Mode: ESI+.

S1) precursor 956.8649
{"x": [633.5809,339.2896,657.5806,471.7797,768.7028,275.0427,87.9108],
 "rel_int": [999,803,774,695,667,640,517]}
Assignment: Ion C61H114NO6+, likely [M+NH4]+ of C61H110O6; structure open. (p = 0.92).
Assigned peaks: m/z 339.2896 C21H39O3+; m/z 633.5809 C41H77O4+; m/z 657.5806 C43H77O4+; m/z 768.7028 C51H92O4+•

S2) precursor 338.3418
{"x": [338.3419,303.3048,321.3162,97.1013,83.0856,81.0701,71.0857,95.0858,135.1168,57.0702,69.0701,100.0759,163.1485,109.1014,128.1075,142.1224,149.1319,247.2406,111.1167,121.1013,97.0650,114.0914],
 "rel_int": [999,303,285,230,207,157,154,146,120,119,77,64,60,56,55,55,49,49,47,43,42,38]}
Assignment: Ion C22H44NO+, likely [M+H]+ of C22H43NO; structure open. Class: Fatty Acyls. (p = 0.96).
Assigned peaks: m/z 57.0702 C4H9+; m/z 69.0701 C5H9+; m/z 71.0857 C5H11+; m/z 81.0701 C6H9+; m/z 83.0856 C6H11+; m/z 95.0858 C7H11+; m/z 97.0650 C6H9O+; m/z 97.1013 C7H13+; m/z 100.0759 C5H10NO+; m/z 109.1014 C8H13+; m/z 111.1167 C8H15+; m/z 114.0914 C6H12NO+; m/z 121.1013 C9H13+; m/z 128.1075 C7H14NO+; m/z 135.1168 C10H15+; m/z 142.1224 C8H16NO+ loss of C14H28; m/z 149.1319 C11H17+ loss of C11H27NO; m/z 163.1485 C12H19+ loss of C10H25NO; m/z 303.3048 C22H39+ loss of H2O + NH3; m/z 321.3162 C22H41O+ loss of NH3; m/z 338.3419 precursor

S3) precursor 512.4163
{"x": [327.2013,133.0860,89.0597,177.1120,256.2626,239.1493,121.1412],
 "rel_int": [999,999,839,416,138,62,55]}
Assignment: Ion C26H58NO8+, likely [M+NH4]+ of C26H54O8; structure open. Class: Organooxygen compounds. (p = 0.95).
Structure candidates for C26H54O8 [M+NH4]+, most likely first: Dodecylheptaglycol, CCCCCCCCCCCCOCCOCCOCCOCCOCCOCCOCCO: 0.30; CCCCCCCCCCC(C)OCCOCCOCCOCCOCCOCCOCCO (in silico): 0.05; other: 0.65
Assigned peaks: m/z 89.0597 C4H9O2+; m/z 133.0860 C6H13O3+; m/z 177.1120 C8H17O4+; m/z 239.1493 C10H23O6+; m/z 256.2626 C16H34NO+; m/z 327.2013 C14H31O8+ loss of C12H27N

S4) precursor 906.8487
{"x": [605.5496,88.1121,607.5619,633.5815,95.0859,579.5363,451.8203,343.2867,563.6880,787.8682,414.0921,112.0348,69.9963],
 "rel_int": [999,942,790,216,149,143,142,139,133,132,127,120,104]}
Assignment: Composition C57H112NO6+; not identified further. Class: Glycerolipids. (p = 1.00).
Assigned peaks: m/z 95.0859 C7H11+; m/z 343.2867 C23H37NO+•; m/z 579.5363 C37H71O4+; m/z 605.5496 C39H73O4+; m/z 633.5815 C41H77O4+

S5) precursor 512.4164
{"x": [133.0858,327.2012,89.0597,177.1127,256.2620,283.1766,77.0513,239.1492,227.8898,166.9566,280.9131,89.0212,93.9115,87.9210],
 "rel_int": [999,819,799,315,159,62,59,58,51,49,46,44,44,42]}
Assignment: Ion C26H58NO8+, likely [M+NH4]+ of C26H54O8; structure open. Class: Organooxygen compounds. (p = 0.94).
Structure candidates for C26H54O8 [M+NH4]+, most likely first: Dodecylheptaglycol, CCCCCCCCCCCCOCCOCCOCCOCCOCCOCCOCCO: 0.30; CCCCCCCCCCC(C)OCCOCCOCCOCCOCCOCCOCCO (in silico): 0.05; other: 0.65
Assigned peaks: m/z 89.0597 C4H9O2+; m/z 133.0858 C6H13O3+; m/z 177.1127 C8H17O4+; m/z 239.1492 C10H23O6+; m/z 283.1766 C12H27O7+; m/z 327.2012 C14H31O8+ loss of C12H27N

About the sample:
Organism: Homo sapiens
Mass spectrometer: Thermo Q Exactive Orbitrap
Preparation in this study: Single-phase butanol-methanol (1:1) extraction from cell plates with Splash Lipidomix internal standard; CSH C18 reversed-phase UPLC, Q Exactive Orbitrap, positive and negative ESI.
Sample: strain: LNCaP AI; method: positive polarity, reversed-phase C18; material: LNCaP AI cells; extract: butanol-methanol (1:1); chromatography: Reversed phase; Acquity CSH C18 (100 x 2.1mm, 1.7um)
Title: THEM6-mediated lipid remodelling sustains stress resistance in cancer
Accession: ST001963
